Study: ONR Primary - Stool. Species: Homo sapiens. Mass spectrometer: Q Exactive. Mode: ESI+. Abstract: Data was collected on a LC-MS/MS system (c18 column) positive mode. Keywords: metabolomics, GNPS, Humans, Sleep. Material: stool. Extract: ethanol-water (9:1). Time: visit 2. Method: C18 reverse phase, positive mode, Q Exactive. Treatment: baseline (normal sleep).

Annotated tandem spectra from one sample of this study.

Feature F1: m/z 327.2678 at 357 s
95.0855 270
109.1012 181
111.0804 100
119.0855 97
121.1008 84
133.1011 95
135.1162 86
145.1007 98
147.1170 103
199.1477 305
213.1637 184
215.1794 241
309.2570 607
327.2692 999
Ion formula C23H35O+; adduct and structure open. Class: Steroids and steroid derivatives.
Peak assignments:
95.0855: C7H11+
109.1012: C8H13+
111.0804: C7H11O+
119.0855: C9H11+
121.1008: C9H13+
133.1011: C10H13+
135.1162: C10H15+
145.1007: C11H13+
147.1170: C11H15+
199.1477: C15H19+
213.1637: C16H21+
215.1794: C16H23+
309.2570: C23H33+
327.2692: C23H35O+ (precursor)

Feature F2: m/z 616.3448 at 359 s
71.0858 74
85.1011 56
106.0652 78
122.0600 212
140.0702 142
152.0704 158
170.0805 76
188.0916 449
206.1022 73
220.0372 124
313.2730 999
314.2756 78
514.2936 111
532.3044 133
Ion C27H55NO12P+, likely [M+H]+ of C27H54NO12P; structure open.
Candidates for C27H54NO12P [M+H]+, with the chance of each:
24% CCCCCCCCCCCCCCCC(=O)OCC(O)COP(=O)(O)OCCNCC1(O)OCC(O)C(O)C1O
9% CCCCCCCCCCCCCCCC(=O)OC(CO)COP(=O)(O)OCCNCC1(O)OCC(O)C(O)C1O
67% not listed
Peak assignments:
71.0858: C5H11+
85.1011: C6H13+
106.0652: C7H8N+
122.0600: C7H8NO+
140.0702: C7H10NO2+
152.0704: C8H10NO2+
170.0805: C8H12NO3+
188.0916: C8H14NO4+
206.1022: C8H16NO5+
220.0372: C7H11NO5P+
313.2730: C19H37O3+
514.2936: C26H45NO7P+
532.3044: C26H47NO8P+

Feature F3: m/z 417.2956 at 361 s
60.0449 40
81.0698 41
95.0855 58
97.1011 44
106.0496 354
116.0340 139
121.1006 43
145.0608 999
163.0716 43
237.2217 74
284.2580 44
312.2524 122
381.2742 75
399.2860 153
Ion C21H41N2O6+, likely [M+H]+ of C21H40N2O6; structure open. Class: Carboxylic acids and derivatives.
Candidates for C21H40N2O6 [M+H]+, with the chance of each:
15% CCCCCCCCCCCCCC(O)CC(=O)NCC(=O)NC(CO)C(=O)O (in silico)
6% CC(C)CCCCCCCCCCC(O)CC(=O)NCC(=O)NC(CO)C(=O)O (in silico)
79% not listed
Peak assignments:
81.0698: C6H9+
95.0855: C7H11+
97.1011: C7H13+
106.0496: C3H8NO3+
116.0340: C4H6NO3+
121.1006: C9H13+
145.0608: C5H9N2O3+
163.0716: C5H11N2O4+
237.2217: C16H29O+
284.2580: C17H34NO2+
312.2524: C18H34NO3+
381.2742: C21H37N2O4+
399.2860: C21H39N2O5+

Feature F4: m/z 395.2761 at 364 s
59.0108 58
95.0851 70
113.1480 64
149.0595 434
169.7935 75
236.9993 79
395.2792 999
Unassigned.

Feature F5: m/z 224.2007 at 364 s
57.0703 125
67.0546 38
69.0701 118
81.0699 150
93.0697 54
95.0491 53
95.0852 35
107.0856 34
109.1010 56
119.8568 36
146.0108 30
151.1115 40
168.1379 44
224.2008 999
Formula C14H25NO, ion [M+H]+. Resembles Pellitorine (CCCCCC=CC=CC(=O)NCC(C)C) but not peak for peak; possibly an isomer.
Peak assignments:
57.0703: C4H9+
67.0546: C5H7+
69.0701: C5H9+
81.0699: C6H9+
95.0491: C6H7O+
109.1010: C8H13+
151.1115: C10H15O+
168.1379: C10H18NO+
224.2008: C14H26NO+ (precursor)

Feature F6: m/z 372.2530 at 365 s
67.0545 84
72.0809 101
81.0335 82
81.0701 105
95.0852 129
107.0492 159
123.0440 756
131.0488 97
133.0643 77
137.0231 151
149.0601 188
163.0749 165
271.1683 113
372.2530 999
Ion C23H34NO3+, likely [M+H]+ of C23H33NO3; structure open.
Candidates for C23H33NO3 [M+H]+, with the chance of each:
18% CC(C)CNC(=O)C=CC=CCCCCCCC=Cc1ccc(O)c(O)c1 (in silico)
3% CC(C)CNC(=O)C=CCCCCCCCC=Cc1ccc2c(c1)OCO2
79% not listed
Peak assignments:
67.0545: C5H7+
72.0809: C4H10N+
81.0335: C5H5O+
81.0701: C6H9+
95.0852: C7H11+
107.0492: C7H7O+
123.0440: C7H7O2+
131.0488: C9H7O+
133.0643: C9H9O+
137.0231: C7H5O3+
149.0601: C9H9O2+
163.0749: C10H11O2+
271.1683: C18H23O2+
372.2530: C23H34NO3+ (precursor)

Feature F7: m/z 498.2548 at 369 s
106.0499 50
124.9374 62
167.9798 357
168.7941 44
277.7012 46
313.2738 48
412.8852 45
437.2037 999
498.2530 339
No confident match or formula.

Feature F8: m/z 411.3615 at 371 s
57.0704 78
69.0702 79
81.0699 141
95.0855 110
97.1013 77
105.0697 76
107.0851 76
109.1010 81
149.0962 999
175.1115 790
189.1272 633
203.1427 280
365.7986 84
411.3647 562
Unknown.

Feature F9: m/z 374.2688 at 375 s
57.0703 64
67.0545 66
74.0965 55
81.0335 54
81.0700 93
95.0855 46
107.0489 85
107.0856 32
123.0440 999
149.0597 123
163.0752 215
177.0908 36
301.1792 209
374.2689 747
Ion formula C23H36NO3+; adduct and structure open.
Peak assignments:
57.0703: C4H9+
67.0545: C5H7+
74.0965: C4H12N+
81.0335: C5H5O+
81.0700: C6H9+
95.0855: C7H11+
107.0489: C7H7O+
123.0440: C7H7O2+
149.0597: C9H9O2+
163.0752: C10H11O2+
301.1792: C19H25O3+
374.2689: C23H36NO3+ (precursor)

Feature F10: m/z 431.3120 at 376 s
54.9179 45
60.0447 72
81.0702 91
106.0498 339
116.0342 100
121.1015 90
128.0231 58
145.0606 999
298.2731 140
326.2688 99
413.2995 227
Ion C22H43N2O6+, likely [M+H]+ of C22H42N2O6; structure open. Class: Carboxylic acids and derivatives.
Candidates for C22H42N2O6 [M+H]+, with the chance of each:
30% N-3-hydroxy-13-methyl-hexadecanoyl glycyl-serine, CC(C)CCCCCCCCCCCC(O)CC(=O)NCC(=O)NC(CO)C(=O)O
3% CCCCCCCCCCCCCCC(O)CC(=O)NCC(=O)NC(CO)C(=O)O (in silico)
3% CCCC(C)CCCCCCCCCC(O)CC(=O)NCC(=O)NC(CO)C(=O)O
64% not listed
Peak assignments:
60.0447: C2H6NO+
81.0702: C6H9+
106.0498: C3H8NO3+
116.0342: C4H6NO3+
121.1015: C9H13+
145.0606: C5H9N2O3+
298.2731: C18H36NO2+
326.2688: C19H36NO3+
413.2995: C22H41N2O5+

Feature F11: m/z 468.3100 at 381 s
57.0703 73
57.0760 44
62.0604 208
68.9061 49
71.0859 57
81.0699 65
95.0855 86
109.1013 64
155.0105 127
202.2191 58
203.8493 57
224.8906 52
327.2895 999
[M+H]+ of LPE 17:0, C22H46NO7P (rule-based lipid annotation).
Peak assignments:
57.0703: C4H9+
62.0604: C2H8NO+
71.0859: C5H11+
81.0699: C6H9+
95.0855: C7H11+
109.1013: C8H13+
155.0105: C3H8O5P+
327.2895: C20H39O3+

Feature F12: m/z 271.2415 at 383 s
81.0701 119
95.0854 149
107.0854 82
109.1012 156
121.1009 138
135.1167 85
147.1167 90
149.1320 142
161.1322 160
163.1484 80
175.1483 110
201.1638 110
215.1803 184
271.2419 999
Ion formula C20H31+; adduct and structure open.
Peak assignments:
81.0701: C6H9+
95.0854: C7H11+
107.0854: C8H11+
109.1012: C8H13+
121.1009: C9H13+
135.1167: C10H15+
147.1167: C11H15+
149.1320: C11H17+
161.1322: C12H17+
163.1484: C12H19+
175.1483: C13H19+
201.1638: C15H21+
215.1803: C16H23+
271.2419: C20H31+ (precursor)

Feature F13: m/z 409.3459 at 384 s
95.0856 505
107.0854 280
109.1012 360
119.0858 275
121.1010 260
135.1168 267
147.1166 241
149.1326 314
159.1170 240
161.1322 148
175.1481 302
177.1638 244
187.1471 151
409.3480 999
Ion formula C29H45O+; adduct and structure open.
Peak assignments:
95.0856: C7H11+
107.0854: C8H11+
109.1012: C8H13+
119.0858: C9H11+
121.1010: C9H13+
135.1168: C10H15+
147.1166: C11H15+
149.1326: C11H17+
159.1170: C12H15+
161.1322: C12H17+
175.1481: C13H19+
177.1638: C13H21+
187.1471: C14H19+
409.3480: C29H45O+ (precursor)

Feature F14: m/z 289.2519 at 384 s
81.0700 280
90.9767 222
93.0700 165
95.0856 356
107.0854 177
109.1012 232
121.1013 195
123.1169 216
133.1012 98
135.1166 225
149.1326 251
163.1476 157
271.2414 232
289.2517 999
Ion formula C20H33O+; adduct and structure open.
Peak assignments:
81.0700: C6H9+
93.0700: C7H9+
95.0856: C7H11+
107.0854: C8H11+
109.1012: C8H13+
121.1013: C9H13+
123.1169: C9H15+
133.1012: C10H13+
135.1166: C10H15+
149.1326: C11H17+
163.1476: C12H19+
271.2414: C20H31+
289.2517: C20H33O+ (precursor)

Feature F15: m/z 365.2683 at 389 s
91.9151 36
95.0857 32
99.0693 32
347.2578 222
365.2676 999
Ion formula C22H37O4+; adduct and structure open.
Candidates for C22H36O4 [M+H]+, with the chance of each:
12% 2,4-dihydroxy-6-pentadecylbenzoic acid, CCCCCCCCCCCCCCCc1cc(O)cc(O)c1C(=O)O
4% CCCC12CCCC(O1)C1(C(=O)OC)CCCCCCCCCC2C1=O
84% not listed
Peak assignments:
95.0857: C7H11+
347.2578: C22H35O3+
365.2676: C22H37O4+ (precursor)

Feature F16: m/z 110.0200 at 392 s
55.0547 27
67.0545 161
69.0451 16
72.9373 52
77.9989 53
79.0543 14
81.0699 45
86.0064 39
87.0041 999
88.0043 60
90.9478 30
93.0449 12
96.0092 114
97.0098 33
No confident match or formula.

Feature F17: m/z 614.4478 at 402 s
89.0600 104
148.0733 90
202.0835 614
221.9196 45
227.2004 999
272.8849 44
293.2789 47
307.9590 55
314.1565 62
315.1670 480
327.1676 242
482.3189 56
Ion formula C30H64NO11+; adduct and structure open. Class: Fatty Acyls.
Peak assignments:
89.0600: C4H9O2+
227.2004: C14H27O2+
315.1670: C15H25NO6+•
327.1676: C16H25NO6+•

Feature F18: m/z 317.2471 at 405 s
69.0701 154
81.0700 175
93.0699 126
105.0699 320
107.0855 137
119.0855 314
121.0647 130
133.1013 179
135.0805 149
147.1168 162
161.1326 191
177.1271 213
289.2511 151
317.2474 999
Ion formula C21H33O2+; adduct and structure open.
Peak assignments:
69.0701: C5H9+
81.0700: C6H9+
93.0699: C7H9+
105.0699: C8H9+
107.0855: C8H11+
119.0855: C9H11+
121.0647: C8H9O+
133.1013: C10H13+
135.0805: C9H11O+
147.1168: C11H15+
161.1326: C12H17+
177.1271: C12H17O+
317.2474: C21H33O2+ (precursor)

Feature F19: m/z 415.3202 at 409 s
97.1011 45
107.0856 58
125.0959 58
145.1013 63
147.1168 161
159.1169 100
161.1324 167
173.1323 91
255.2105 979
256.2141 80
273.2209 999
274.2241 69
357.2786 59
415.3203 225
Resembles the [M+H]+ spectrum of Tigogenin (CC1CCC2(OC1)OC1CC3C4CCC5CC(O)CCC5(C)C4CCC3(C)C1C2C, m/z 417.3363); the precursor differs by -H2. Ion C27H43O3+, neutral C27H42O3. Reads as two fewer hydrogens (one more ring or double bond). The scaffold is a hypothesis.
Peak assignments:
107.0856: C8H11+
125.0959: C8H13O+
145.1013: C11H13+
147.1168: C11H15+
159.1169: C12H15+
161.1324: C12H17+
173.1323: C13H17+
255.2105: C19H27+
273.2209: C19H29O+
415.3203: C27H43O3+ (precursor)

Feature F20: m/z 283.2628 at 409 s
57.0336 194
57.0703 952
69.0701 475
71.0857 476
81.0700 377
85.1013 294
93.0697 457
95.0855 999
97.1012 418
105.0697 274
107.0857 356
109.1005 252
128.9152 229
Ion formula C18H35O2+; adduct and structure open.
Peak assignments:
57.0336: C3H5O+
57.0703: C4H9+
69.0701: C5H9+
71.0857: C5H11+
81.0700: C6H9+
85.1013: C6H13+
93.0697: C7H9+
95.0855: C7H11+
97.1012: C7H13+
105.0697: C8H9+
107.0857: C8H11+
109.1005: C8H13+

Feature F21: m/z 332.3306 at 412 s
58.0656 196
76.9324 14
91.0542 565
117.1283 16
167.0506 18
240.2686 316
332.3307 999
Ion formula C23H42N+; adduct and structure open. Class: Benzene and substituted derivatives.
Peak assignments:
58.0656: C3H8N+
91.0542: C7H7+
240.2686: C16H34N+
332.3307: C23H42N+ (precursor)

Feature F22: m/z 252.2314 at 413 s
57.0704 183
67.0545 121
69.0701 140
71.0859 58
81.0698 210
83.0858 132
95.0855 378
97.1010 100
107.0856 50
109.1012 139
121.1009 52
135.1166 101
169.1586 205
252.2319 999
Ion formula C16H30NO+; adduct and structure open.
Peak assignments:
57.0704: C4H9+
67.0545: C5H7+
69.0701: C5H9+
71.0859: C5H11+
81.0698: C6H9+
83.0858: C6H11+
95.0855: C7H11+
97.1010: C7H13+
107.0856: C8H11+
109.1012: C8H13+
121.1009: C9H13+
135.1166: C10H15+
169.1586: C11H21O+
252.2319: C16H30NO+ (precursor)

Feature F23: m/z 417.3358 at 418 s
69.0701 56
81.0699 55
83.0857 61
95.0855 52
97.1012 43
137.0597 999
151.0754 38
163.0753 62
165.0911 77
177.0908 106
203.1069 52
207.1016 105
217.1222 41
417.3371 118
Ion formula C27H45O3+; adduct and structure open.
Peak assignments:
69.0701: C5H9+
81.0699: C6H9+
83.0857: C6H11+
95.0855: C7H11+
97.1012: C7H13+
137.0597: C8H9O2+
163.0753: C10H11O2+
165.0911: C10H13O2+
177.0908: C11H13O2+
203.1069: C13H15O2+
207.1016: C12H15O3+
217.1222: C14H17O2+
417.3371: C27H45O3+ (precursor)

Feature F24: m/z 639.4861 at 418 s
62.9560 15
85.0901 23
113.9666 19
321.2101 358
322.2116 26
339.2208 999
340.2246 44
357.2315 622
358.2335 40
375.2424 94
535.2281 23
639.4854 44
Unassigned.

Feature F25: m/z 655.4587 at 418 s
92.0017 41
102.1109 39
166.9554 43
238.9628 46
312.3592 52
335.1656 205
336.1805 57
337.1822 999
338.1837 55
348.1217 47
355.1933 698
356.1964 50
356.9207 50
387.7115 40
Unassigned.

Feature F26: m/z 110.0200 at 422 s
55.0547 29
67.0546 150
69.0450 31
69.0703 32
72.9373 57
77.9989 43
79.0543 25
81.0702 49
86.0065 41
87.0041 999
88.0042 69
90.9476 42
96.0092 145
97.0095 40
Unassigned.

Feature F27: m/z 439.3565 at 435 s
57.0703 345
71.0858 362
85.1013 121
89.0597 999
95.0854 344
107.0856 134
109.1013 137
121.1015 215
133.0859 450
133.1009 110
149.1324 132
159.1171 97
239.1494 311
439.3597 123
Ion formula C30H47O2+; adduct and structure open.
Peak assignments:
57.0703: C4H9+
71.0858: C5H11+
85.1013: C6H13+
95.0854: C7H11+
107.0856: C8H11+
109.1013: C8H13+
121.1015: C9H13+
133.1009: C10H13+
149.1324: C11H17+
159.1171: C12H15+
439.3597: C30H47O2+ (precursor)

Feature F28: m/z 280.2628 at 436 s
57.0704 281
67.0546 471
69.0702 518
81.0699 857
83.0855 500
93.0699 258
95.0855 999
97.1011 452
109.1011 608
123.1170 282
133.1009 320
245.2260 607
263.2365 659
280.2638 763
Ion formula C18H34NO+; adduct and structure open. Class: Fatty Acyls.
Peak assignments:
57.0704: C4H9+
67.0546: C5H7+
69.0702: C5H9+
81.0699: C6H9+
83.0855: C6H11+
93.0699: C7H9+
95.0855: C7H11+
97.1011: C7H13+
109.1011: C8H13+
123.1170: C9H15+
133.1009: C10H13+
245.2260: C18H29+
263.2365: C18H31O+
280.2638: C18H34NO+ (precursor)

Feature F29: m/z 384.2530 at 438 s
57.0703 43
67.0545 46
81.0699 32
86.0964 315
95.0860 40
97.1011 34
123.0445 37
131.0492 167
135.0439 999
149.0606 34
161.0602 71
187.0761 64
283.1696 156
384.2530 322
C24H33NO3, seen as [M+H]+. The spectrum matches guineensine, CC(C)CNC(=O)C=CC=CCCCCCCC=Cc1ccc2c(c1)OCO2 (MSI level 2). Branching and double-bond position are not determined by this spectrum.
Peak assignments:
57.0703: C4H9+
67.0545: C5H7+
81.0699: C6H9+
86.0964: C5H12N+
95.0860: C7H11+
123.0445: C7H7O2+
131.0492: C9H7O+
135.0439: C8H7O2+
149.0606: C9H9O2+
161.0602: C10H9O2+
187.0761: C12H11O2+
283.1696: C19H23O2+
384.2530: C24H34NO3+ (precursor)

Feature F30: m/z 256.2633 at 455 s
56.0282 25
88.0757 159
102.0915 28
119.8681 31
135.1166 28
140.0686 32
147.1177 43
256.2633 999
Ion C16H34NO+, likely [M+H]+ of C16H33NO; structure open.
Candidates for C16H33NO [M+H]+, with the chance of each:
30% Palmitamide, CCCCCCCCCCCCCCCC(N)=O
5% 4-Dodecylmorpholine, CCCCCCCCCCCCN1CCOCC1
65% not listed
Peak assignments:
88.0757: C4H10NO+
102.0915: C5H12NO+
135.1166: C10H15+
256.2633: C16H34NO+ (precursor)

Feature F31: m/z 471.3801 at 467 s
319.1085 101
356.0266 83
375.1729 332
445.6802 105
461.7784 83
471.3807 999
No annotation.

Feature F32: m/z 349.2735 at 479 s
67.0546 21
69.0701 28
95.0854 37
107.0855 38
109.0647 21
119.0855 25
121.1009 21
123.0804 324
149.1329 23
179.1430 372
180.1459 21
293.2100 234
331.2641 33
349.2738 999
Ion formula C22H37O3+; adduct and structure open.
Peak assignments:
67.0546: C5H7+
69.0701: C5H9+
95.0854: C7H11+
107.0855: C8H11+
109.0647: C7H9O+
119.0855: C9H11+
121.1009: C9H13+
123.0804: C8H11O+
149.1329: C11H17+
179.1430: C12H19O+
293.2100: C18H29O3+
331.2641: C22H35O2+
349.2738: C22H37O3+ (precursor)

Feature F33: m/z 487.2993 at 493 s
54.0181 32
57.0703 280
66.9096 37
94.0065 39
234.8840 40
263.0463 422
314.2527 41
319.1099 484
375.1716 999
Unassigned.
